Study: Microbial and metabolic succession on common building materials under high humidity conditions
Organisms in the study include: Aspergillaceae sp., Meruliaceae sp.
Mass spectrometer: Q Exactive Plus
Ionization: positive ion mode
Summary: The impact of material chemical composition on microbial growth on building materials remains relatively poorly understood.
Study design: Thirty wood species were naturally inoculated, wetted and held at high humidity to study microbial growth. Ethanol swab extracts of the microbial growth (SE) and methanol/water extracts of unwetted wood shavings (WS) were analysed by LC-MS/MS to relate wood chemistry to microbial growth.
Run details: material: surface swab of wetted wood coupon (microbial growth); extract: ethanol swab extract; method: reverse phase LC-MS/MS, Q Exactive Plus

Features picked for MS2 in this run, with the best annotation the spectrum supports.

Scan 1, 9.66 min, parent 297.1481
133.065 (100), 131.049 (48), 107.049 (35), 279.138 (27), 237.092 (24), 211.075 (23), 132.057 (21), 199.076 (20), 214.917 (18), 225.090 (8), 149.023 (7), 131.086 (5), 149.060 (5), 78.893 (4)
Ion formula C19H21O3+; adduct and structure open. Estimated probability 1.00.
Fragment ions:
107.049 C7H7O+
131.049 C9H7O+
131.086 C10H11+
132.057 C9H8O+•
133.065 C9H9O+
149.023 C8H5O3+
149.060 C9H9O2+
199.076 C13H11O2+
211.075 C14H11O2+
225.090 C15H13O2+
237.092 C16H13O2+
279.138 C19H19O2+

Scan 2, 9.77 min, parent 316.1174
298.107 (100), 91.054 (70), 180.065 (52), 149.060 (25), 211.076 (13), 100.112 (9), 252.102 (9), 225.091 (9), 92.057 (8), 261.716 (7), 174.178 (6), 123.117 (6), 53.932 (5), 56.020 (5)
C17H18NO5+; most likely C17H17NO5 as [M+H]+. No structure assigned. Estimated probability 0.92.
Fragment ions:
91.054 C7H7+
149.060 C9H9O2+
180.065 C9H10NO3+
211.076 C14H11O2+
225.091 C15H13O2+
252.102 C16H14NO2+
298.107 C17H16NO4+

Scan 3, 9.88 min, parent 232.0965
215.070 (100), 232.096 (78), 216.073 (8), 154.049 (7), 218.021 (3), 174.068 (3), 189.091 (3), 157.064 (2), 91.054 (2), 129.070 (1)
Best ion formula, uncertain: C13H14NO3+. Estimated probability 0.84.
Fragment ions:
154.049 C7H8NO3+
215.070 C13H11O3+
232.096 precursor

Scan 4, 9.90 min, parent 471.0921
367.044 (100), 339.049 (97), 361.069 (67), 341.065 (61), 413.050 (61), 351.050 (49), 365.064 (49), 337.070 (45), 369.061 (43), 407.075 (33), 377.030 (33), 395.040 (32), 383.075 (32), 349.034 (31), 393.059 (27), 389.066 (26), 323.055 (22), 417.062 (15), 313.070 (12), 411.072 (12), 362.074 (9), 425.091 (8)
C23H19O11+; most likely C23H18O11 as [M+H]+. No structure assigned. Estimated probability 0.99.
Fragment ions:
313.070 C17H13O6+
323.055 C18H11O6+
337.070 C19H13O6+
339.049 C18H11O7+
341.065 C18H13O7+
351.050 C19H11O7+
361.069 C21H13O6+
365.064 C20H13O7+
367.044 C19H11O8+
369.061 C19H13O8+
383.075 C20H15O8+
389.066 C22H13O7+
393.059 C21H13O8+
395.040 C20H11O9+
407.075 C22H15O8+
411.072 C21H15O9+
413.050 C20H13O10+
417.062 C23H13O8+

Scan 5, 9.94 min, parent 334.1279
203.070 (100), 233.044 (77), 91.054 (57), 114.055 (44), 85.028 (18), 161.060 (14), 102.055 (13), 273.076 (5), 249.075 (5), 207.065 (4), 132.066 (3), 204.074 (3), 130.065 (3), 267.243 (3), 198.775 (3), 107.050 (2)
Best ion formula, uncertain: C17H20NO6+. Estimated probability 0.78.
Fragment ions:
85.028 C4H5O2+
91.054 C7H7+
102.055 C4H8NO2+
114.055 C5H8NO2+
161.060 C10H9O2+
203.070 C12H11O3+
207.065 C11H11O4+
233.044 C12H9O5+
249.075 C13H13O5+
273.076 C15H13O5+

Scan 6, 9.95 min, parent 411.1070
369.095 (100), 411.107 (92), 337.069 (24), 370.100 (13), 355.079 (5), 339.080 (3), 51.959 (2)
C22H19O8+; most likely C22H18O8 as [M+H]+. No structure assigned. Likely class: Coumarins and derivatives. Estimated probability 0.97.
Candidates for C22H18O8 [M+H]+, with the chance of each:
Orlandin, COc1cc(=O)oc2c(-c3c(O)cc(C)c4c(OC)cc(=O)oc34)c(O)cc(C)c12 0.17
COc1cc(C)c2c(O)cc(=O)oc2c1-c1c(OC)cc(C)c2c(O)cc(=O)oc12 0.09
COc1cc(C)c2c(OC)cc(=O)oc2c1-c1c(O)cc(C)c2c(O)cc(=O)oc12 (in silico) 0.04
other 0.70
Fragment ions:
337.069 C19H13O6+
369.095 C20H17O7+
411.107 precursor

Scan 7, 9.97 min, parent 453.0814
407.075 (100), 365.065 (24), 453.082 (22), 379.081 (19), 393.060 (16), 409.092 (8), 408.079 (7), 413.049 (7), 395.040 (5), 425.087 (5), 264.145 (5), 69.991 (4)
C23H17O10+; most likely C23H16O10 as [M+H]+. No structure assigned. Estimated probability 0.94.
Fragment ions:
365.065 C20H13O7+
379.081 C21H15O7+
393.060 C21H13O8+
395.040 C20H11O9+
407.075 C22H15O8+
409.092 C22H17O8+
413.049 C20H13O10+
425.087 C22H17O9+
453.082 precursor

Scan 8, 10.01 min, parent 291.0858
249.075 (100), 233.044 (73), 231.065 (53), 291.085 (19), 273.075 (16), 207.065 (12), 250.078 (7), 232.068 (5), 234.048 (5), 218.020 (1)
Level 2: Fonsecin | C15H14O6 | [M+H]+ | COc1cc(O)cc2cc3c(c(O)c12)C(=O)CC(C)(O)O3.
Fragment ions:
207.065 C11H11O4+
231.065 C13H11O4+
233.044 C12H9O5+
249.075 C13H13O5+
273.075 C15H13O5+
291.085 precursor

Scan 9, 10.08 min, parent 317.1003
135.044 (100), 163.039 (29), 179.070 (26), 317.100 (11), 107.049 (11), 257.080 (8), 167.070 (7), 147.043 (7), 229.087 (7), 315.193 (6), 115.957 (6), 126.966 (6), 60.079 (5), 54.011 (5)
C17H17O6+; most likely C17H16O6 as [M+H]+. No structure assigned. Estimated probability 0.92.
Candidates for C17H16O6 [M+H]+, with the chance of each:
COc1cc(C2COc3cc(O)ccc3C2=O)cc(OC)c1O 0.10
violanone, COc1ccc(C2COc3cc(O)ccc3C2=O)c(OC)c1O 0.09
COc1cc(C2COc3cc(O)ccc3C2=O)cc(O)c1OC (in silico) 0.08
other 0.73
Fragment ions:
107.049 C7H7O+
135.044 C8H7O2+
147.043 C9H7O2+
163.039 C9H7O3+
167.070 C9H11O3+
179.070 C10H11O3+
257.080 C15H13O4+
317.100 precursor

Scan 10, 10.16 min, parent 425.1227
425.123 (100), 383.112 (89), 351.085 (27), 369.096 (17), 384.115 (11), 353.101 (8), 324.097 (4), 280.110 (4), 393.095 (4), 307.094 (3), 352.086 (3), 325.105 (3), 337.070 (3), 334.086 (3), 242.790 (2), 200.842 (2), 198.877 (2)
Ion formula C23H21O8+; adduct and structure open. Likely class: Coumarins and derivatives. Estimated probability 1.00.
Fragment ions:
351.085 C20H15O6+
353.101 C20H17O6+
369.096 C20H17O7+
383.112 C21H19O7+
425.123 precursor

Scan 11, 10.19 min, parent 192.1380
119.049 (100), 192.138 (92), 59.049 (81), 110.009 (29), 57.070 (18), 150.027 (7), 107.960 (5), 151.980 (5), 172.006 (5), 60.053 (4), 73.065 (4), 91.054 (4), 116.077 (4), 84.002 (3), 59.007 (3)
Ion formula C12H18NO+; adduct and structure open. Estimated probability 1.00.
Fragment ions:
57.070 C4H9+
59.049 C3H7O+
119.049 C8H7O+
192.138 precursor

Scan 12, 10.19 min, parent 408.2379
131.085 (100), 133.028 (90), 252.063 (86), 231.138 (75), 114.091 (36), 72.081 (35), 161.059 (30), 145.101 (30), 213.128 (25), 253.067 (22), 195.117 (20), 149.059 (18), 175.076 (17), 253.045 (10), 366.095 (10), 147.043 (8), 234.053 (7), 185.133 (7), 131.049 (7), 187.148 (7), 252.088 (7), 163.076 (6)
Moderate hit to Berkedrimane B, C(C)(=O)NC(C(=O)OC1CCC(C)(C)C2CC=C3C(=O)OCC3(O)C12C)C(C)C; C22H33NO6 as [M+H]+. The formula is firmer than the structure.
Fragment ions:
72.081 C4H10N+
114.091 C6H12NO+
131.049 C9H7O+
131.085 C10H11+
133.028 C8H5O2+
145.101 C11H13+
147.043 C9H7O2+
149.059 C9H9O2+
161.059 C10H9O2+
163.076 C10H11O2+
175.076 C11H11O2+
187.148 C14H19+
195.117 C15H15+
213.128 C15H17O+
231.138 C15H19O2+

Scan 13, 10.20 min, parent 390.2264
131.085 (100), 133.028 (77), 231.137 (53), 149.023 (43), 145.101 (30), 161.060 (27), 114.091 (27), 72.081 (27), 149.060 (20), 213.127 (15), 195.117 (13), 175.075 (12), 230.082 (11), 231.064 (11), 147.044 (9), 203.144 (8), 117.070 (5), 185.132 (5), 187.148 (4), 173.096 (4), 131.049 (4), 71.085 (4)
Ion formula C22H32NO5+; adduct and structure open. Likely class: Naphthofurans. Estimated probability 1.00.
Fragment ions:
72.081 C4H10N+
114.091 C6H12NO+
117.070 C9H9+
131.085 C10H11+
133.028 C8H5O2+
145.101 C11H13+
147.044 C9H7O2+
149.023 C8H5O3+
149.060 C9H9O2+
161.060 C10H9O2+
173.096 C12H13O+
175.075 C11H11O2+
185.132 C14H17+
187.148 C14H19+
195.117 C15H15+
213.127 C15H17O+
230.082 C13H12NO3+
231.064 C13H11O4+
231.137 C15H19O2+

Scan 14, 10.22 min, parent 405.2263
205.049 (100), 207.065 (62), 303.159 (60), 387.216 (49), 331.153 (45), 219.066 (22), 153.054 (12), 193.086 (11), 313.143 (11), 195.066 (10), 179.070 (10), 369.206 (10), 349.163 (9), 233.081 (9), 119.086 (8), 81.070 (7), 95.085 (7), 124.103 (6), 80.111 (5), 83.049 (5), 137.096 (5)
Ion formula C23H33O6+; adduct and structure open. Estimated probability 0.98.
Fragment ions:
81.070 C6H9+
83.049 C5H7O+
95.085 C7H11+
119.086 C9H11+
137.096 C9H13O+
153.054 C8H9O3+
179.070 C10H11O3+
193.086 C11H13O3+
195.066 C10H11O4+
205.049 C11H9O4+
207.065 C11H11O4+
233.081 C13H13O4+
303.159 C18H23O4+
331.153 C19H23O5+
349.163 C19H25O6+
369.206 C23H29O4+
387.216 C23H31O5+

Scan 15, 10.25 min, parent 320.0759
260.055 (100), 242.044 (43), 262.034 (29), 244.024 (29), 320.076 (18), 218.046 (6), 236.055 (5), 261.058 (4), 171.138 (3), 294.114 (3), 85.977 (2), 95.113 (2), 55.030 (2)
Best ion formula, uncertain: C15H14NO7+. Estimated probability 0.82.
Fragment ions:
236.055 C11H10NO5+
242.044 C13H8NO4+
260.055 C13H10NO5+
262.034 C12H8NO6+
320.076 precursor

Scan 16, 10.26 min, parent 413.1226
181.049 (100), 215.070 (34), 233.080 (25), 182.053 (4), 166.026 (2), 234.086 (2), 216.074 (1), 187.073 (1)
C22H21O8+; most likely C22H20O8 as [M+H]+. No structure assigned. Estimated probability 0.99.
Candidates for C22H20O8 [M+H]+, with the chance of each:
4'-hydroxy-3'-methoxy-(S)-mitorubrin, CC=CC1=CC2=CC(=O)C(C)(OC(=O)c3c(C)cc(O)c(O)c3OC)C(=O)C2=CO1 0.30
6'-hydroxy-3'-methoxy-mitorubrin, CC=CC1=CC2=CC(=O)C(C)(OC(=O)c3c(OC)cc(O)c(O)c3C)C(=O)C2=CO1 0.05
other 0.65
Fragment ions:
181.049 C9H9O4+
215.070 C13H11O3+
233.080 C13H13O4+

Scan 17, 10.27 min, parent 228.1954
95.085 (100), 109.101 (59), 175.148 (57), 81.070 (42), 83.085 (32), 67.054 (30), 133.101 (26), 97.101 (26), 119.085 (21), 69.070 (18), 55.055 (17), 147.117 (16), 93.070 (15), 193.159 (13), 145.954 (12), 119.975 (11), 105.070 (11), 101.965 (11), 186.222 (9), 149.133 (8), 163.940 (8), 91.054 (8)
Ion formula C13H26NO2+; adduct and structure open. Likely class: Fatty Acyls. Estimated probability 1.00.
Fragment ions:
55.055 C4H7+
67.054 C5H7+
69.070 C5H9+
81.070 C6H9+
83.085 C6H11+
91.054 C7H7+
93.070 C7H9+
95.085 C7H11+
97.101 C7H13+
105.070 C8H9+
109.101 C8H13+
119.085 C9H11+
133.101 C10H13+
147.117 C11H15+
149.133 C11H17+
175.148 C13H19+
193.159 C13H21O+

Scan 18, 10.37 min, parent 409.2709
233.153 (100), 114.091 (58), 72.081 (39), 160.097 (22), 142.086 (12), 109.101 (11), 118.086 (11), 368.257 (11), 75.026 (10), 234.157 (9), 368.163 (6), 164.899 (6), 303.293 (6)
C22H37N2O5+; most likely C22H33NO5 as [M+NH4]+. No structure assigned. Estimated probability 0.98.
Candidates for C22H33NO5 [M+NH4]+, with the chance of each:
Purpuride, CC(=O)NC(C(=O)OC1CCC(C)(C)C2CCC3=C(COC3=O)C12C)C(C)C 0.24
other 0.76
Fragment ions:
72.081 C4H10N+
109.101 C8H13+
114.091 C6H12NO+
118.086 C5H12NO2+
142.086 C7H12NO2+
160.097 C7H14NO3+
233.153 C15H21O2+

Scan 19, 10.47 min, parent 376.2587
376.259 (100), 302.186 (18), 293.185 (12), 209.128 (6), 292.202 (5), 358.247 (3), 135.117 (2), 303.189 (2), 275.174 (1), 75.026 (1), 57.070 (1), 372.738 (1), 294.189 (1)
Ion formula C21H34N3O3+; adduct and structure open. Likely class: Benzene and substituted derivatives. Estimated probability 0.93.
Fragment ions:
57.070 C4H9+
135.117 C10H15+
209.128 C11H17N2O2+
275.174 C16H23N2O2+
292.202 C16H26N3O2+
293.185 C16H25N2O3+
302.186 C17H24N3O2+
358.247 C21H32N3O2+
376.259 precursor

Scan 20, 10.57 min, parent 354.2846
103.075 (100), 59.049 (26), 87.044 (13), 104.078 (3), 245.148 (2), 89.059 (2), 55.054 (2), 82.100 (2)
C17H40NO6+; most likely C17H36O6 as [M+NH4]+. No structure assigned. Estimated probability 0.94.
Candidates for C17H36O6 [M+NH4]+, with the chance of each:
CCCCOCCOCCOCOCCOCCOCCCC 0.42
other 0.58
Fragment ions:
59.049 C3H7O+
87.044 C4H7O2+
103.075 C5H11O2+

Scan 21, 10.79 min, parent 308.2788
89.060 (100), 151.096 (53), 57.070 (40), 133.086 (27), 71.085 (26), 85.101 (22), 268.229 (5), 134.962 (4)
C16H38NO4+; most likely C16H34O4 as [M+NH4]+. No structure assigned. Estimated probability 0.96.
Candidates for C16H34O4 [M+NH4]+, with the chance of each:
2-[2-(2-decoxyethoxy)ethoxy]ethanol, CCCCCCCCCCOCCOCCOCCO 0.49
2-[2-[2-(8-methylnonoxy)ethoxy]ethoxy]ethanol, CC(C)CCCCCCCOCCOCCOCCO 0.14
2-[2-[2-(3-methylnonoxy)ethoxy]ethoxy]ethanol, CCCCCCC(C)CCOCCOCCOCCO 0.06
2-[2-[2-(7-methylnonoxy)ethoxy]ethoxy]ethanol, CCC(C)CCCCCCOCCOCCOCCO 0.04
other 0.27
Fragment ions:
57.070 C4H9+
71.085 C5H11+
85.101 C6H13+
151.096 C6H15O4+

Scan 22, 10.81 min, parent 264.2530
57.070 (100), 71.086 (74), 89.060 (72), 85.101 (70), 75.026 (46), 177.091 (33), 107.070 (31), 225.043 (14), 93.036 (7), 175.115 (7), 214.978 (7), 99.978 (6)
C14H34NO3+; most likely C14H30O3 as [M+NH4]+. No structure assigned. Likely class: Organooxygen compounds. Estimated probability 0.93.
Candidates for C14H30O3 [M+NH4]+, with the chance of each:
2-(2-decoxyethoxy)ethanol, CCCCCCCCCCOCCOCCO 0.13
2-[2-(7-methylnonoxy)ethoxy]ethanol, CCC(C)CCCCCCOCCOCCO 0.10
2-[2-(8-methylnonoxy)ethoxy]ethanol, CC(C)CCCCCCCOCCOCCO 0.05
2-[2-(3-methylnonoxy)ethoxy]ethanol, CCCCCCC(C)CCOCCOCCO 0.03
CC(C)CCCC(C)CCOCCOCCO (in silico) 0.03
other 0.66
Fragment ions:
57.070 C4H9+
71.086 C5H11+
85.101 C6H13+
107.070 C4H11O3+

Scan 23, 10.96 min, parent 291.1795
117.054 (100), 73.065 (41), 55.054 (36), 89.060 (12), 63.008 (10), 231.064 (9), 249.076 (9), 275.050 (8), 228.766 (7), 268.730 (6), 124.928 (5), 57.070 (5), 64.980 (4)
C14H27O6+; most likely C14H26O6 as [M+H]+. No structure assigned. Estimated probability 0.92.
Candidates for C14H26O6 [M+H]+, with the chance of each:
CC(OC(=O)OC(C)(C)C)C(C)OC(=O)OC(C)(C)C 0.08
CC(C)COC(=O)OC(C)C(C)OC(=O)OCC(C)C 0.04
butan-2-yl 3-butan-2-yloxycarbonyloxybutan-2-yl carbonate, CCC(C)OC(=O)OC(C)C(C)OC(=O)OC(C)CC 0.04
other 0.84
Fragment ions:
55.054 C4H7+
57.070 C4H9+
63.008 CH3O3+
73.065 C4H9O+
89.060 C4H9O2+
117.054 C5H9O3+

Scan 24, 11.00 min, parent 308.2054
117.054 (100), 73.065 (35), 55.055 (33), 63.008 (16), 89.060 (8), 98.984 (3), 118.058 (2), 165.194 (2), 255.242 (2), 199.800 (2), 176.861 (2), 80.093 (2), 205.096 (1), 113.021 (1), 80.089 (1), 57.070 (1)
C14H30NO6+; most likely C14H26O6 as [M+NH4]+. No structure assigned. Estimated probability 0.97.
Candidates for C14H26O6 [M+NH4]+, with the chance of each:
CC(OC(=O)OC(C)(C)C)C(C)OC(=O)OC(C)(C)C 0.11
CC(C)(C)OC(=O)OCCCCOC(=O)OC(C)(C)C (in silico) 0.08
butan-2-yl 3-butan-2-yloxycarbonyloxybutan-2-yl carbonate, CCC(C)OC(=O)OC(C)C(C)OC(=O)OC(C)CC 0.04
other 0.77
Fragment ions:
55.055 C4H7+
63.008 CH3O3+
73.065 C4H9O+
89.060 C4H9O2+
117.054 C5H9O3+

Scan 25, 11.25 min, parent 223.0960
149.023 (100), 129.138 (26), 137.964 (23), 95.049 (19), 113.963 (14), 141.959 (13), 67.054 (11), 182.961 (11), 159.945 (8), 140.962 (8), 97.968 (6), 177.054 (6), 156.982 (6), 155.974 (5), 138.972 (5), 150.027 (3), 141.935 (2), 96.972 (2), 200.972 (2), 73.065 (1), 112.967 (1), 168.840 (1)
[M+H]+ of C12H14O4: Diethyl phthalate, CCOC(=O)c1ccccc1C(=O)OCC, or an isomer much like it. Estimated probability 0.93.
Candidates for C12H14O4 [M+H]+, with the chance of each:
Diethyl phthalate, CCOC(=O)c1ccccc1C(=O)OCC 0.47
other 0.53
Fragment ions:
67.054 C5H7+
95.049 C6H7O+
149.023 C8H5O3+
177.054 C10H9O3+
